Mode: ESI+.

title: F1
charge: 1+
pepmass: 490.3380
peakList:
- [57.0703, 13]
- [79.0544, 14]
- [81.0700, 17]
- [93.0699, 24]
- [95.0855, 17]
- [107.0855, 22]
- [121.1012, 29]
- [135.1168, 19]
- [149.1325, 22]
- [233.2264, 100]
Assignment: Likely formula C25H44O8 ([M+NH4]+, ion C25H48NO8+). Likely class: Carboxylic acids and derivatives. Estimated probability 0.96. RT = 7.6 min.
Fragment ions: 233.2264: C17H29+ | 149.1325: C11H17+ | 135.1168: C10H15+ | 121.1012: C9H13+ | 107.0855: C8H11+ | 95.0855: C7H11+ | 93.0699: C7H9+ | 81.0700: C6H9+ | 79.0544: C6H7+ | 57.0703: C4H9+

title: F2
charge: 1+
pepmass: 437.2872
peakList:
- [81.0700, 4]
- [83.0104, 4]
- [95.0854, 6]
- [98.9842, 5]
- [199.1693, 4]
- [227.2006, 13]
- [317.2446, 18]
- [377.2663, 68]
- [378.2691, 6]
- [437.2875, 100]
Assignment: Likely formula C23H42O6 ([M+Na]+, ion C23H42NaO6+). Likely class: Fatty Acyls. Estimated probability 0.97. RT = 7.6 min.
Structure candidates for C23H42O6 [M+Na]+, most likely first: methyl 9,10-diacetyloxyoctadecanoate, CCCCCCCCC(OC(C)=O)C(CCCCCCCC(=O)OC)OC(C)=O: 0.26 | methyl 9,13-diacetyloxyoctadecanoate, CCCCCC(CCCC(CCCCCCCC(=O)OC)OC(C)=O)OC(C)=O: 0.04 | something else: 0.70
Fragment ions: 437.2875: C23H42NaO6+ precursor | 377.2663: C21H38NaO4+ | 317.2446: C19H34NaO2+ | 227.2006: C14H27O2+ | 199.1693: C12H23O2+ | 95.0854: C7H11+ | 83.0104: C2H4NaO2+ | 81.0700: C6H9+

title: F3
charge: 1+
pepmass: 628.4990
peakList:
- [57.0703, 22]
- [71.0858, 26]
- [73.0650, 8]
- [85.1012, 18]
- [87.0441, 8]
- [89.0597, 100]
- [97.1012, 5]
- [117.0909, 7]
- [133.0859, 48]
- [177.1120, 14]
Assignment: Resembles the [M+NH4]+ spectrum of Polidocanol (CCCCCCCCCCCCOCCOCCOCCOCCOCCOCCOCCOCCOCCO, m/z 600.4681); the precursor differs by +C2H4. Likely C32H66O10, observed as [M+NH4]+. Reads as C2H4 more (chain two carbons longer, or two methyls). RT = 7.6 min.
Fragment ions: 177.1120: C8H17O4+ | 117.0909: C6H13O2+ | 97.1012: C7H13+ | 89.0597: C4H9O2+ | 87.0441: C4H7O2+ | 85.1012: C6H13+ | 73.0650: C4H9O+ | 71.0858: C5H11+ | 57.0703: C4H9+

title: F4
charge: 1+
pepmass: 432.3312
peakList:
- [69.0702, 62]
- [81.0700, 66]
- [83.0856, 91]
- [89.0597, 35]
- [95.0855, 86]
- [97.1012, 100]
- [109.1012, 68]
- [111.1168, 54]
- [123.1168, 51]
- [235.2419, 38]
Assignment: Likely formula C23H42O6 ([M+NH4]+, ion C23H46NO6+). Estimated probability 0.99. RT = 7.6 min.
Fragment ions: 235.2419: C17H31+ | 123.1168: C9H15+ | 111.1168: C8H15+ | 109.1012: C8H13+ | 97.1012: C7H13+ | 95.0855: C7H11+ | 83.0856: C6H11+ | 81.0700: C6H9+ | 69.0702: C5H9+

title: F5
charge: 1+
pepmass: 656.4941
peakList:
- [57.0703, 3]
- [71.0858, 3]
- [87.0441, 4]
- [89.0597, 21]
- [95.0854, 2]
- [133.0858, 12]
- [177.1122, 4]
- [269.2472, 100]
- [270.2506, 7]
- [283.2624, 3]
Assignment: Likely formula C33H66O11 ([M+NH4]+, ion C33H70NO11+). Likely class: Fatty Acyls. Estimated probability 0.91. RT = 7.6 min.
Structure candidates for C33H66O11 [M+NH4]+, most likely first: CCCCCCCCCCCCCCC(=O)OCCOCCOCCOCCOCCOCCOCCOCCOCCO (in silico): 0.16 | CC(C)CCCCCCCCCCCC(=O)OCCOCCOCCOCCOCCOCCOCCOCCOCCO (in silico): 0.03 | something else: 0.81
Fragment ions: 269.2472: C17H33O2+ | 89.0597: C4H9O2+

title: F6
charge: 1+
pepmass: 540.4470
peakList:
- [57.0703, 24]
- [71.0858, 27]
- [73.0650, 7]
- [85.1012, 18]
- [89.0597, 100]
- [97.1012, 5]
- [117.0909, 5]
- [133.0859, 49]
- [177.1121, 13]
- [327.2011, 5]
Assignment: Likely formula C28H58O8 ([M+NH4]+, ion C28H62NO8+). Likely class: Organooxygen compounds. Estimated probability 0.98. RT = 7.7 min.
Structure candidates for C28H58O8 [M+NH4]+, most likely first: CCCCCCCCCCCCCCOCCOCCOCCOCCOCCOCCOCCO: 0.48 | something else: 0.52
Fragment ions: 327.2011: C14H31O8+ | 117.0909: C6H13O2+ | 97.1012: C7H13+ | 85.1012: C6H13+ | 73.0650: C4H9O+ | 71.0858: C5H11+ | 57.0703: C4H9+

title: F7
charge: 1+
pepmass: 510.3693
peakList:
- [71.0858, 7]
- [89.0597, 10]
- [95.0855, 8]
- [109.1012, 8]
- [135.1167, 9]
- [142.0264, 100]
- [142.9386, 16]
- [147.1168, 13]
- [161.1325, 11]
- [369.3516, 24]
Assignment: C29H52NO4P, [M+H]+: CC(C)CCCC(C)C1CCC2C3CC=C4CC(OP(=O)(O)OCCN)CCC4(C)C3CCC12C or an isomer (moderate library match). RT = 7.7 min.
Fragment ions: 369.3516: C27H45+ | 161.1325: C12H17+ | 147.1168: C11H15+ | 142.0264: C2H9NO4P+ | 135.1167: C10H15+ | 109.1012: C8H13+ | 95.0855: C7H11+ | 71.0858: C5H11+

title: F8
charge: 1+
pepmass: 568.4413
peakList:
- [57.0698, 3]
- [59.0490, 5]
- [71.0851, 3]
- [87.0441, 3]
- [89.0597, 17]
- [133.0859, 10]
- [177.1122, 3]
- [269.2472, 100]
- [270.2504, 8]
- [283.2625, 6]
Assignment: Likely formula C29H58O9 ([M+NH4]+, ion C29H62NO9+). Estimated probability 0.98. RT = 7.7 min.
Structure candidates for C29H58O9 [M+NH4]+, most likely first: CCCCCCCCCCCCCCC(=O)OCCOCCOCCOCCOCCOCCOCCO (in silico): 0.16 | something else: 0.84
Fragment ions: 283.2625: C18H35O2+ | 269.2472: C17H33O2+ | 89.0597: C4H9O2+ | 59.0490: C3H7O+

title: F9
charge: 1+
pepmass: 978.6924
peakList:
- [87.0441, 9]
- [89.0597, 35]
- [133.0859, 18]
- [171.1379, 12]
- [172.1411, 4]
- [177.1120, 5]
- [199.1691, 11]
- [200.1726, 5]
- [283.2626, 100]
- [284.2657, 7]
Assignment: Likely formula C48H96O18 ([M+NH4]+, ion C48H100NO18+). Estimated probability 0.91. RT = 7.8 min.
Structure candidates for C48H96O18 [M+NH4]+, most likely first: CCCCCCCCCCCCCCCC(=O)OCCOCCOCCOCCOCCOCCOCCOCCOCCOCCOCCOCCOCCOCCOCCOCCO (in silico): 0.22 | something else: 0.78
Fragment ions: 283.2626: C18H35O2+ | 199.1691: C12H23O2+ | 177.1120: C8H17O4+ | 171.1379: C10H19O2+ | 89.0597: C4H9O2+ | 87.0441: C4H7O2+

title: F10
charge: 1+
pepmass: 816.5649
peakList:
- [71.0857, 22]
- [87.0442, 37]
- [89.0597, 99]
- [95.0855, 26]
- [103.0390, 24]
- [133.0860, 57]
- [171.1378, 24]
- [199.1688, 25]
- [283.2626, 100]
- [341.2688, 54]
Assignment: Likely formula C40H78O15 ([M+NH4]+, ion C40H82NO15+). Estimated probability 0.92. RT = 7.9 min.
Structure candidates for C40H78O15 [M+NH4]+, most likely first: CCCCCCCCCCCCCCCC(=O)OCCOCCOCCOCCOCCOCCOCCOCCOCCOCCOCCOCC(=O)O: 0.49 | something else: 0.51
Fragment ions: 341.2688: C20H37O4+ | 283.2626: C18H35O2+ | 199.1688: C12H23O2+ | 171.1378: C10H19O2+ | 103.0390: C4H7O3+ | 95.0855: C7H11+ | 89.0597: C4H9O2+ | 87.0442: C4H7O2+ | 71.0857: C5H11+

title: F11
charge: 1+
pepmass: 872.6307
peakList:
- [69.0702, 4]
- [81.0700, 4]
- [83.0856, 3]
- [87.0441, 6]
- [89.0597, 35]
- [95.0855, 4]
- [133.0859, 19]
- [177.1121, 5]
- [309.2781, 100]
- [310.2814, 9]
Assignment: Likely formula C44H86O15 ([M+NH4]+, ion C44H90NO15+). Estimated probability 0.91. RT = 8.0 min.
Structure candidates for C44H86O15 [M+NH4]+, most likely first: CCCCCCCCC=CCCCCCCCC(=O)OCCOCCOCCOCCOCCOCCOCCOCCOCCOCCOCCOCCOCCO (in silico): 0.20 | something else: 0.80
Fragment ions: 309.2781: C20H37O2+ | 177.1121: C8H17O4+ | 89.0597: C4H9O2+ | 87.0441: C4H7O2+ | 81.0700: C6H9+ | 69.0702: C5H9+

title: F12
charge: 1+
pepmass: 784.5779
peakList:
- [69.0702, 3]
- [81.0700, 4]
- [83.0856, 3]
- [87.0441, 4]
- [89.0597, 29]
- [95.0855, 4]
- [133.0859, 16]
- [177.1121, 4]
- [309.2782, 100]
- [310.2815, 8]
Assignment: Likely formula C40H78O13 ([M+NH4]+, ion C40H82NO13+). Estimated probability 0.98. RT = 8.0 min.
Structure candidates for C40H78O13 [M+NH4]+, most likely first: CCCCCCCCC=CCCCCCCCC(=O)OCCOCCOCCOCCOCCOCCOCCOCCOCCOCCOCCO (in silico): 0.20 | something else: 0.80
Fragment ions: 309.2782: C20H37O2+ | 89.0597: C4H9O2+

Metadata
Organism: Homo sapiens
MS platform: Q Exactive
Study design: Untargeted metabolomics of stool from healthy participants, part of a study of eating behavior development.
Extract: ethanol-water (9:1)
Method: C18 RP-UHPLC, Q Exactive, positive mode
Material: stool
Clinical group: healthy
Title: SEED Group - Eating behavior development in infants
Keywords: Metabolomics
MassIVE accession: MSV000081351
